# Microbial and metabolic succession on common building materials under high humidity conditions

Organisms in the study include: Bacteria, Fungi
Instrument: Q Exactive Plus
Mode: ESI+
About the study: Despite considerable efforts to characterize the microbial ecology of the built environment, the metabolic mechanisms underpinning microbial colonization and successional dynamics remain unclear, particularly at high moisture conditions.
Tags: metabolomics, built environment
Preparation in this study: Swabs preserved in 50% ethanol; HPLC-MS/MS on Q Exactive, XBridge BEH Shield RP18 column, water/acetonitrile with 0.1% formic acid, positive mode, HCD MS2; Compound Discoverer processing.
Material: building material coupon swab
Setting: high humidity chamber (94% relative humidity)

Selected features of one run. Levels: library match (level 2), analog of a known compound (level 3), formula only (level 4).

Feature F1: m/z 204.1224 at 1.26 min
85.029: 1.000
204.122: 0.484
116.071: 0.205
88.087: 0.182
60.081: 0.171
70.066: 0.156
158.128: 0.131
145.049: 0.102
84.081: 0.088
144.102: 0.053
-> The ion is C9H18NO4+. Estimated probability 1.00.
Chance of each structure for C9H18NO4 [M+H]+: Acetylcarnitine, CC(=O)OC(CC(=O)O)C[N+](C)(C)C, p=0.30; other, p=0.70
Peak assignments: 204.122: precursor; 145.049: C6H9O4+ loss of C3H9N; 144.102: C7H14NO2+ loss of C2H4O2; 116.071: C5H10NO2+ loss of C4H8O2; 85.029: C4H5O2+ loss of C5H13NO2; 84.081: C5H10N+ loss of C4H8O4; 70.066: C4H8N+ loss of C5H10O4; 60.081: C3H10N+ loss of C6H8O4

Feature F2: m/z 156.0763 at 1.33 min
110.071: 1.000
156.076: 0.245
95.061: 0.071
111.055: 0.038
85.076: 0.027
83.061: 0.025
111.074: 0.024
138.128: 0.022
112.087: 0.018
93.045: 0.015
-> Best structure, with high confidence: histidine, NC(Cc1c[nH]cn1)C(=O)O (C6H9N3O2, [M+H]+). Class: Carboxylic acids and derivatives. Estimated probability 0.90.
Chance of each structure for C6H9N3O2 [M+H]+: histidine, NC(Cc1c[nH]cn1)C(=O)O, p=0.90; other, p=0.10
Peak assignments: 156.076: precursor; 110.071: C5H8N3+ histidine immonium; 95.061: C5H7N2+ loss of CH3NO2

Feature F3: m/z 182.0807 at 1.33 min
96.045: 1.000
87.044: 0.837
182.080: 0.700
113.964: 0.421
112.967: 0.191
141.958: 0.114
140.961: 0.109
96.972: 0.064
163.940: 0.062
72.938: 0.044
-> The ion is C9H12NO3+. Estimated probability 0.98.
Peak assignments: 182.080: precursor; 96.045: C5H6NO+ loss of C4H6O2; 87.044: C4H7O2+ loss of C5H5NO

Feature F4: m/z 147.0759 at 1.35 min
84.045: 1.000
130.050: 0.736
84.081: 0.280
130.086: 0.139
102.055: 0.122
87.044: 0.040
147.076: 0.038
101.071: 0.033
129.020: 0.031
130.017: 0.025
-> Neutral formula C5H10N2O3 ([M+H]+); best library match Glutamine, SMILES N=C(O)CCC(N)C(=O)O. Belongs to Organic acids and derivatives / Carboxylic acids and derivatives.
Peak assignments: 147.076: precursor; 130.050: C5H8NO3+ loss of NH3; 102.055: C4H8NO2+ loss of CH3NO; 101.071: C4H9N2O+ loss of CH2O2; 84.045: C4H6NO+ loss of CH5NO2

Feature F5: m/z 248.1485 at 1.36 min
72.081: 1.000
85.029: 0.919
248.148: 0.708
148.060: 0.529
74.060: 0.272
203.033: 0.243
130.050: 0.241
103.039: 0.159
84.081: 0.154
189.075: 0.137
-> Level 3: CAR 4:0;O | C11H21NO5 | [M+H]+.
Peak assignments: 248.148: precursor; 189.075: C8H13O5+ loss of C3H9N; 148.060: C5H10NO4+ loss of C6H12O; 130.050: C5H8NO3+ loss of C6H14O2; 103.039: C4H7O3+ loss of C7H15NO2; 85.029: C4H5O2+ loss of C7H17NO3; 84.081: C5H10N+ loss of C6H12O5; 74.060: C3H8NO+ loss of C8H14O4; 72.081: C4H10N+ loss of C7H12O5

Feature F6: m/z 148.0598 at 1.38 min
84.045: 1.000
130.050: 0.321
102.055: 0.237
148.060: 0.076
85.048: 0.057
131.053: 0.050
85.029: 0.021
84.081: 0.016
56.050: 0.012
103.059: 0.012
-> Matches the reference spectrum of glutamic acid. Formula C5H9NO4, ion [M+H]+, structure NC(CCC(=O)O)C(=O)O. Compound class: Carboxylic acids and derivatives. May be an in-source fragment of F5.
Peak assignments: 148.060: precursor; 130.050: C5H8NO3+ loss of H2O; 102.055: C4H8NO2+ loss of CH2O2; 85.029: C4H5O2+ loss of CH5NO2; 84.045: C4H6NO+ loss of CH2O2 + H2O; 56.050: C3H6N+ loss of C2H4O4

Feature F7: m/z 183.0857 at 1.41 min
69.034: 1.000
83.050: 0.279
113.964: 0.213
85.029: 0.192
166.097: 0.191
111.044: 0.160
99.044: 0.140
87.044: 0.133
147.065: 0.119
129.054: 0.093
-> Tentative: Mannitol (C6H14O6, [M+H]+), OCC(O)C(O)C(O)C(O)CO, or a close isomer. Compound class: Organic oxygen compounds > Organooxygen compounds.
Peak assignments: 147.065: C6H11O4+ loss of 2 H2O; 129.054: C6H9O3+ loss of 3 H2O; 111.044: C6H7O2+ loss of H8O4; 99.044: C5H7O2+ loss of CH8O4; 87.044: C4H7O2+ loss of C2H8O4; 85.029: C4H5O2+ loss of C2H10O4; 83.050: C5H7O+ loss of CH8O5; 69.034: C4H5O+ loss of C2H10O5

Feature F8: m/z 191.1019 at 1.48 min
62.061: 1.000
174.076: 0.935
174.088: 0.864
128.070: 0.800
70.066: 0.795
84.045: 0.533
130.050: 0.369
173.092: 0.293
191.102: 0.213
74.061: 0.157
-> Likely formula C7H14N2O4 ([M+H]+, ion C7H15N2O4+). Class: Carboxylic acids and derivatives. Estimated probability 0.94.
Chance of each structure for C7H14N2O4 [M+H]+: n5-(2-hydroxyethyl)-l-glutamine, NC(CCC(=O)NCCO)C(=O)O, p=0.07; 2-amino-5-(2-aminoethoxy)-5-oxopentanoic acid, NCCOC(=O)CCC(N)C(=O)O, p=0.06; other, p=0.87
Peak assignments: 191.102: precursor; 174.076: C7H12NO4+ loss of NH3; 173.092: C7H13N2O3+ loss of H2O; 130.050: C5H8NO3+ loss of C2H7NO; 128.070: C6H10NO2+ loss of CH5NO2; 84.045: C4H6NO+ loss of C3H9NO3; 74.061: C3H8NO+ loss of C4H7NO3; 70.066: C4H8N+ loss of C3H7NO4; 62.061: C2H8NO+ loss of C5H7NO3

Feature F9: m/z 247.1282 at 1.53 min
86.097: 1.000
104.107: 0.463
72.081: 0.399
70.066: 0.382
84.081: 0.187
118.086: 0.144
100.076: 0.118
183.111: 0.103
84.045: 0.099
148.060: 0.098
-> Likely formula C10H18N2O5 ([M+H]+, ion C10H19N2O5+). Class: Carboxylic acids and derivatives. Estimated probability 0.96.
Peak assignments: 148.060: C5H10NO4+ loss of C5H9NO; 118.086: C5H12NO2+ loss of C5H7NO3; 104.107: C5H14NO+ loss of C5H5NO4; 100.076: C5H10NO+ loss of C5H9NO4; 86.097: C5H12N+ loss of C5H7NO5; 84.081: C5H10N+ loss of C5H9NO5; 84.045: C4H6NO+ loss of C6H13NO4; 72.081: C4H10N+ loss of C6H9NO5; 70.066: C4H8N+ loss of C6H11NO5

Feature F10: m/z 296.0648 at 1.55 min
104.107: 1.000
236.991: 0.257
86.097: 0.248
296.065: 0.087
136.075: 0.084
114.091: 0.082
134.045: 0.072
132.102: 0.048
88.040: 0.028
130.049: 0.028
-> Best structure, with high confidence: Glycero-3-phosphocholine, C[N+](C)(C)CCOP(=O)([O-])OCC(O)CO (C8H20NO6P, [M+K]+). Class: Glycerophospholipids. Estimated probability 0.91.
Chance of each structure for C8H20NO6P [M+K]+: Glycero-3-phosphocholine, C[N+](C)(C)CCOP(=O)([O-])OCC(O)CO, p=0.91; other, p=0.09
Peak assignments: 296.065: precursor; 236.991: C5H11KO6P+ loss of C3H9N; 136.075: C8H10NO+ loss of H10KO5P; 132.102: C6H14NO2+ loss of C2H6KO4P; 114.091: C6H12NO+ loss of C2H8KO5P; 104.107: C5H14NO+ choline; 86.097: C5H12N+

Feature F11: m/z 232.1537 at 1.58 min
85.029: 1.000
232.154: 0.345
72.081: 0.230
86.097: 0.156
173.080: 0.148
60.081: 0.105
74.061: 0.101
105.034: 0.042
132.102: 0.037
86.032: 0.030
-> Lipid: CAR 4:0 (C11H21NO4, [M+H]+).
Peak assignments: 232.154: precursor; 173.080: C8H13O4+ loss of C3H9N; 105.034: C7H5O+ loss of C4H17NO3; 86.097: C5H12N+ loss of C6H10O4; 85.029: C4H5O2+ loss of C7H17NO2; 74.061: C3H8NO+ loss of C8H14O3; 72.081: C4H10N+ loss of C7H12O4; 60.081: C3H10N+ loss of C8H12O4

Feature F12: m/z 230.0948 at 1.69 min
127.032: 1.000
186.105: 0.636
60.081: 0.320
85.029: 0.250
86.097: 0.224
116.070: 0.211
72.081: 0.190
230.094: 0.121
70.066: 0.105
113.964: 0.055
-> The ion is C9H16N3O2S+. Class: Carboxylic acids and derivatives. Estimated probability 1.00.
Peak assignments: 230.094: precursor; 186.105: C8H16N3S+ loss of CO2; 127.032: C5H7N2S+ loss of C4H9NO2; 116.070: C5H10NO2+ loss of C4H6N2S; 113.964: C3NO2S+ loss of C6H16N2; 86.097: C5H12N+ loss of C4H4N2O2S; 85.029: C4H5O2+ loss of C5H11N3S; 72.081: C4H10N+ loss of C5H6N2O2S; 70.066: C4H8N+ loss of C5H8N2O2S; 60.081: C3H10N+ loss of C6H6N2O2S

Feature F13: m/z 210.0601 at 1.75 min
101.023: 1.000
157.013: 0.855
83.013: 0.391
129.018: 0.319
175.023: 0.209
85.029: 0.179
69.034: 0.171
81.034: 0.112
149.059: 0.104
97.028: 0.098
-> Likely formula C6H8O7 ([M+NH4]+, ion C6H12NO7+). Estimated probability 0.99.
Chance of each structure for C6H8O7 [M+NH4]+: Isocitric acid, O=C(O)CC(C(=O)O)C(O)C(=O)O, p=0.11; galactaro-1,5-lactone, O=C1OC(C(=O)O)C(O)C(O)C1O, p=0.05; Glucaro-1,4-lactone, O=C1OC(C(O)C(=O)O)C(O)C1O, p=0.05; 5-dehydro-4-deoxy-glucaric acid, O=C(O)C(=O)CC(O)C(O)C(=O)O, p=0.05; other, p=0.74
Peak assignments: 175.023: C6H7O6+ loss of H2O + NH3; 157.013: C6H5O5+ loss of 2 H2O + NH3; 129.018: C5H5O4+ loss of CH7NO3; 101.023: C4H5O3+ loss of C2H7NO4; 97.028: C5H5O2+ loss of CH7NO5; 85.029: C4H5O2+ loss of C2H7NO5; 83.013: C4H3O2+ loss of C2H9NO5; 81.034: C5H5O+ loss of CH7NO6; 69.034: C4H5O+ loss of C2H7NO6

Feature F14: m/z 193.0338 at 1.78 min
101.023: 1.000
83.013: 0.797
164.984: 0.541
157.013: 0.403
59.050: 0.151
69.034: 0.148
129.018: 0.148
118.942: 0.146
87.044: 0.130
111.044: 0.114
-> Likely formula C6H8O7 ([M+H]+, ion C6H9O7+). Estimated probability 0.97.
Peak assignments: 157.013: C6H5O5+ loss of 2 H2O; 129.018: C5H5O4+ loss of CH2O2 + H2O; 101.023: C4H5O3+ loss of C2H4O4; 87.044: C4H7O2+ loss of C2H2O5; 83.013: C4H3O2+ loss of C2H6O5; 69.034: C4H5O+ loss of C2H4O6; 59.050: C3H7O+ loss of C3H2O6

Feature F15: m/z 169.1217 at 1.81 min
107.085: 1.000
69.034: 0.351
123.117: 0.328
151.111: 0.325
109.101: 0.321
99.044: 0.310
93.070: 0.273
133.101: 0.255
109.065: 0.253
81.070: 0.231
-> The ion is C10H17O2+. Estimated probability 1.00.
Peak assignments: 151.111: C10H15O+ loss of H2O; 133.101: C10H13+ loss of 2 H2O; 123.117: C9H15+ loss of CH2O2; 109.101: C8H13+ loss of C2H4O2; 109.065: C7H9O+ loss of C3H8O; 107.085: C8H11+ loss of C2H6O2; 99.044: C5H7O2+ loss of C5H10; 93.070: C7H9+ loss of C3H8O2; 81.070: C6H9+ loss of C4H8O2; 69.034: C4H5O+ loss of C6H12O

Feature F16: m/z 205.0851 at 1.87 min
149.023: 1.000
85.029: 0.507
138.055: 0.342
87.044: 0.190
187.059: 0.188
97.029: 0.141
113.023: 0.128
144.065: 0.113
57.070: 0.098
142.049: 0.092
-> The ion is C12H13O3+. Estimated probability 0.96.
Chance of each structure for C12H14O4 [M+H-H2O]+: Monobutyl phthalate, CCCCOC(=O)c1ccccc1C(=O)O, p=0.26; Diethyl phthalate, CCOC(=O)c1ccccc1C(=O)OCC, p=0.06; other, p=0.68
Peak assignments: 149.023: C8H5O3+ loss of C4H8; 113.023: C5H5O3+ loss of C7H8; 97.029: C5H5O2+ loss of C7H8O; 87.044: C4H7O2+ loss of C8H6O; 85.029: C4H5O2+ loss of C8H8O; 57.070: C4H9+ loss of C8H4O3

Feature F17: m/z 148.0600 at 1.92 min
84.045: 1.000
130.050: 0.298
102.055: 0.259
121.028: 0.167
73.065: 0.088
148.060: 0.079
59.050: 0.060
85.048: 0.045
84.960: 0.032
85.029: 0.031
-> Level 2: glutamic acid | C5H9NO4 | [M+H]+ | NC(CCC(=O)O)C(=O)O. Class: Organic acids and derivatives > Carboxylic acids and derivatives.
Peak assignments: 148.060: precursor; 130.050: C5H8NO3+ loss of H2O; 102.055: C4H8NO2+ loss of CH2O2; 85.029: C4H5O2+ loss of CH5NO2; 84.045: C4H6NO+ loss of CH2O2 + H2O

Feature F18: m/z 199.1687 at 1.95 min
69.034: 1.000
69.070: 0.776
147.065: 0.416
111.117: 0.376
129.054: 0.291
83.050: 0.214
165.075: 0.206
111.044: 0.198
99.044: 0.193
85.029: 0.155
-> The ion is C12H23O2+. Estimated probability 0.91.
Peak assignments: 111.117: C8H15+ loss of C4H8O2; 99.044: C5H7O2+ loss of C7H16; 85.029: C4H5O2+ loss of C8H18; 83.050: C5H7O+ loss of C7H16O; 69.070: C5H9+ loss of C7H14O2; 69.034: C4H5O+ loss of C8H18O

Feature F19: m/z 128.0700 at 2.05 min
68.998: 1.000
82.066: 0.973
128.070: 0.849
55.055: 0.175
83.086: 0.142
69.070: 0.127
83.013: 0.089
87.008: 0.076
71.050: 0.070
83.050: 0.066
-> The ion is C6H10NO2+. Estimated probability 0.98.
Peak assignments: 128.070: precursor; 83.050: C5H7O+ loss of CH3NO; 83.013: C4H3O2+ loss of C2H7N; 82.066: C5H8N+ loss of CH2O2; 71.050: C4H7O+ loss of C2H3NO; 69.070: C5H9+ loss of CHNO2; 68.998: C3HO2+ loss of C3H9N; 55.055: C4H7+ loss of C2H3NO2

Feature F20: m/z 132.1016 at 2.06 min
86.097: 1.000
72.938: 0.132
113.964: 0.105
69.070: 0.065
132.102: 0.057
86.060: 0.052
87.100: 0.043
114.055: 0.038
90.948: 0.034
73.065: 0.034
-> Likely formula C6H13NO2 ([M+H]+, ion C6H14NO2+). Class: Carboxylic acids and derivatives. Estimated probability 0.97.
Chance of each structure for C6H13NO2 [M+H]+: Leucine, CC(C)CC(N)C(=O)O, p=0.28; Isoleucine, CCC(C)C(N)C(=O)O, p=0.12; Norleucine, CCCCC(N)C(=O)O, p=0.05; other, p=0.55
Peak assignments: 132.102: precursor; 86.097: C5H12N+ loss of CH2O2; 86.060: C4H8NO+ loss of C2H6O; 69.070: C5H9+ loss of CH5NO2

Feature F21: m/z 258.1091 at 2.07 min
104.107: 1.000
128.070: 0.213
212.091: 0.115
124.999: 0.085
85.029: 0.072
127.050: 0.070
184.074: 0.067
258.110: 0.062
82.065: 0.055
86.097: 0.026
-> The ion is C8H21NO6P+. Estimated probability 0.96.
Peak assignments: 258.110: precursor; 184.074: C5H15NO4P+ loss of C3H6O2; 128.070: C6H10NO2+ loss of C2H11O4P; 124.999: C2H6O4P+ loss of C6H15NO2; 104.107: C5H14NO+ loss of C3H7O5P; 85.029: C4H5O2+ loss of C4H16NO4P; 82.065: C5H8N+ loss of C3H13O6P

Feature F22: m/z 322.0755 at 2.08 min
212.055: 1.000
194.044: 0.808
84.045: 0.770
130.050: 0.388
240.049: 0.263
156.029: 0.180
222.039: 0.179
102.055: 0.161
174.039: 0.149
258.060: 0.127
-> Likely formula C11H15NO10 ([M+H]+, ion C11H16NO10+). Class: Carboxylic acids and derivatives. Estimated probability 1.00.
Chance of each structure for C11H15NO10 [M+H]+: O=C(O)CCC(NC(=O)CC(O)(CC(=O)O)C(=O)O)C(=O)O, p=0.30; O=C(O)CCC(NC(=O)C(O)(CC(=O)O)CC(=O)O)C(=O)O, p=0.23; NC(CCC(=O)O)C(=O)OC(CC(=O)O)(CC(=O)O)C(=O)O, p=0.05; other, p=0.42
Peak assignments: 258.060: C10H12NO7+ loss of CH2O2 + H2O; 240.049: C10H10NO6+ loss of CH6O4; 222.039: C10H8NO5+ loss of CH8O5; 212.055: C9H10NO5+ loss of C2H6O5; 194.044: C9H8NO4+ loss of C2H8O6; 174.039: C6H8NO5+ loss of C5H8O5; 156.029: C6H6NO4+ loss of C5H10O6; 130.050: C5H8NO3+ loss of C6H8O7; 102.055: C4H8NO2+; 84.045: C4H6NO+

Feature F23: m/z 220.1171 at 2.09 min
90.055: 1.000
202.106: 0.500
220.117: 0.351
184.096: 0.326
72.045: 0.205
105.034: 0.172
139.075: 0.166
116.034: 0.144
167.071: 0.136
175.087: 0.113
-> The ion is C9H18NO5+. Estimated probability 1.00.
Peak assignments: 220.117: precursor; 202.106: C9H16NO4+ loss of H2O; 184.096: C9H14NO3+ loss of 2 H2O; 167.071: C9H11O3+ loss of 2 H2O + NH3; 139.075: C8H11O2+ loss of CH7NO3; 116.034: C4H6NO3+ loss of C5H12O2; 105.034: C7H5O+ loss of C2H13NO4; 90.055: C3H8NO2+ loss of C6H10O3; 72.045: C3H6NO+ loss of C6H12O4

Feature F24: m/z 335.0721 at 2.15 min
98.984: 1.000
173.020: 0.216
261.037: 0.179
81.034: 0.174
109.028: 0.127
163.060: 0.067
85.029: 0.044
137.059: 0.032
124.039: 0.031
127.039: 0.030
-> Likely formula C9H19O11P ([M+H]+, ion C9H20O11P+). Class: Glycerophospholipids. Estimated probability 1.00.
Chance of each structure for C9H19O11P [M+H]+: Glycerylphosphoinositol, O=P(O)(OCC(O)CO)OC1C(O)C(O)C(O)C(O)C1O, p=0.39; O=P(O)(OCC(O)CO)OC1OC(CO)C(O)C(O)C1O, p=0.04; O=P(O)(OC(CO)CO)OC1C(O)C(O)C(O)C(O)C1O (in silico), p=0.03; other, p=0.54
Peak assignments: 261.037: C6H14O9P+ loss of C3H6O2; 173.020: C3H10O6P+ loss of C6H10O5; 163.060: C6H11O5+ loss of C3H9O6P; 109.028: C6H5O2+; 98.984: H4O4P+; 85.029: C4H5O2+; 81.034: C5H5O+

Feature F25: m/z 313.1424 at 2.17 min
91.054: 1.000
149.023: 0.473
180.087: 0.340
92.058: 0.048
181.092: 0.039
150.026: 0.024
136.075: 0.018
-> [M+H]+ of C19H20O4: Benzyl butyl phthalate, CCCCOC(=O)c1ccccc1C(=O)OCc1ccccc1, or an isomer much like it. Class: Benzene and substituted derivatives. Estimated probability 0.96.
Chance of each structure for C19H20O4 [M+H]+: Benzyl butyl phthalate, CCCCOC(=O)c1ccccc1C(=O)OCc1ccccc1, p=0.47; other, p=0.53
Peak assignments: 149.023: C8H5O3+ loss of C11H16O; 91.054: C7H7+

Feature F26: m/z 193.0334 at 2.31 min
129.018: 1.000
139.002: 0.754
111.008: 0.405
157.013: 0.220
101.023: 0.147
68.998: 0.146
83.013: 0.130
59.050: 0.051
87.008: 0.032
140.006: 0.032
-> Likely formula C6H8O7 ([M+H]+, ion C6H9O7+). Class: Carboxylic acids and derivatives. Estimated probability 1.00.
Chance of each structure for C6H8O7 [M+H]+: Citric acid, O=C(O)CC(O)(CC(=O)O)C(=O)O, p=0.44; 2,3,4,5-tetrahydroxy-6-oxohex-2-enoic acid, O=CC(O)C(O)C(O)=C(O)C(=O)O, p=0.17; 2-[(3R)-3,5,5-trihydroxy-2-oxooxolan-3-yl]acetic acid, O=C(O)CC1(O)CC(O)(O)OC1=O, p=0.05; 3,5,6-trihydroxy-4-oxooxane-2-carboxylic acid, O=C1C(O)C(O)OC(C(=O)O)C1O, p=0.05; other, p=0.29
Peak assignments: 157.013: C6H5O5+ loss of 2 H2O; 129.018: C5H5O4+ loss of CH2O2 + H2O; 111.008: C5H3O3+ loss of CH6O4; 101.023: C4H5O3+ loss of C2H4O4; 83.013: C4H3O2+ loss of C2H6O5; 68.998: C3HO2+ loss of C3H8O5; 59.050: C3H7O+ loss of C3H2O6

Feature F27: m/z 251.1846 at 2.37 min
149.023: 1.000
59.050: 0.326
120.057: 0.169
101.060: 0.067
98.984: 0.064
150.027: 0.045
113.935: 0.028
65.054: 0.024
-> No annotation.

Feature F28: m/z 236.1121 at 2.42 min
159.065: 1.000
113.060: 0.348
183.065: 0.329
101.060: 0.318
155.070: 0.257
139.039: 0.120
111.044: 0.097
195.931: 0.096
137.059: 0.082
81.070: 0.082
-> Likely formula C9H14O6 ([M+NH4]+, ion C9H18NO6+). Estimated probability 0.98.
Peak assignments: 183.065: C9H11O4+ loss of 2 H2O + NH3; 159.065: C7H11O4+ loss of C2H7NO2; 155.070: C8H11O3+ loss of CH7NO3; 139.039: C7H7O3+ loss of C2H11NO3; 137.059: C8H9O2+ loss of CH9NO4; 113.060: C6H9O2+ loss of C3H9NO4; 111.044: C6H7O2+ loss of C3H11NO4; 101.060: C5H9O2+ loss of C4H9NO4; 81.070: C6H9+ loss of C3H9NO6

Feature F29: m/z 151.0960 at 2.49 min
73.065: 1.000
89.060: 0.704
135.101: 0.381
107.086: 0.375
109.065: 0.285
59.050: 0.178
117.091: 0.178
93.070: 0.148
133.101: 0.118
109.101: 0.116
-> Likely formula C6H14O4 ([M+H]+, ion C6H15O4+). Class: Organooxygen compounds. Estimated probability 0.97.
Chance of each structure for C6H14O4 [M+H]+: Triethylene glycol, OCCOCCOCCO, p=0.26; 1-ethoxy-2-(2-hydroperoxyethoxy)ethane, CCOCCOCCOO, p=0.13; other, p=0.61
Peak assignments: 89.060: C4H9O2+ loss of C2H6O2; 73.065: C4H9O+ loss of C2H6O3; 59.050: C3H7O+ loss of C3H8O3

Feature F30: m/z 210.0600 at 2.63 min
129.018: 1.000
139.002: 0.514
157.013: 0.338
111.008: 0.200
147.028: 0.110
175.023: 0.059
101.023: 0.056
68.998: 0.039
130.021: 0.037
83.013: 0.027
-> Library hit: Citric acid; C6H8O7; [M+NH4]+; O=C(O)CC(O)(CC(=O)O)C(=O)O. Class: Carboxylic acids and derivatives.
Peak assignments: 175.023: C6H7O6+ loss of H2O + NH3; 157.013: C6H5O5+ loss of 2 H2O + NH3; 147.028: C5H7O5+ loss of CH5NO2; 129.018: C5H5O4+ loss of CH7NO3; 111.008: C5H3O3+ loss of CH9NO4; 68.998: C3HO2+ loss of C3H11NO5
